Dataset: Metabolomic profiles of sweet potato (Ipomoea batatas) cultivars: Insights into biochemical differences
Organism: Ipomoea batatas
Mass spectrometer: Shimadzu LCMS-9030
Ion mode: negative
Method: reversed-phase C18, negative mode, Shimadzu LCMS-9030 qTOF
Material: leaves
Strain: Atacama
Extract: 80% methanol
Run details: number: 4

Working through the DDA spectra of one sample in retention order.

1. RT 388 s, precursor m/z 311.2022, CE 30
1) 149.0969;1000 <C10H13O->
Annotation: Ion C21H27O2-, likely [M-H]- of C21H28O2; structure open. Class: Benzene and substituted derivatives. Confidence 1.00.
Structure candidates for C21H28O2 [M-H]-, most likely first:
- 4-tert-butyl-2-[(5-tert-butyl-2-hydroxyphenyl)methyl]phenol, CC(C)(C)c1ccc(O)c(Cc2cc(C(C)(C)C)ccc2O)c1: 7%
- Cc1ccc(C(C)C)c(O)c1Cc1c(C)ccc(C(C)C)c1O: 7%
- 2-tert-butyl-6-[(3-tert-butyl-2-hydroxyphenyl)methyl]phenol, CC(C)(C)c1cccc(Cc2cccc(C(C)(C)C)c2O)c1O: 5%
- 4-butan-2-yl-2-[(5-butan-2-yl-2-hydroxyphenyl)methyl]phenol, CCC(C)c1ccc(O)c(Cc2cc(C(C)CC)ccc2O)c1: 4%
- Cc1cc(Cc2cc(C)c(C(C)C)cc2O)c(O)cc1C(C)C: 3%
- other: 74%

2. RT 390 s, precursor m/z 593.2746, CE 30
1) 152.9956;1000 <C3H6O5P->
2) 223.0013;176 <C6H8O7P->
3) 241.0118;446 <C6H10O8P->
4) 277.2174;873 <C18H29O2->
5) 315.0489;370 <C9H16O10P->
6) 593.2743;579 <C27H46O12P- (precursor)>
Annotation: Fragments are those of a lysophosphatidylinositol. Mass fits LPI 18:3, C27H47O12P, as [M-H]-. The chain is known only by its carbons and double bonds.

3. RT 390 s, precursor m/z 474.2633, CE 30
1) 152.9954;839 <C3H6O5P->
2) 171.0065;1000 <C3H8O6P->
3) 277.2170;159 <C18H29O2->
4) 400.2270;226
5) 474.2631;762 <C23H41NO7P- (precursor)>
Annotation: [M-H]- of LPE 18:3, C23H42NO7P (rule-based lipid annotation).
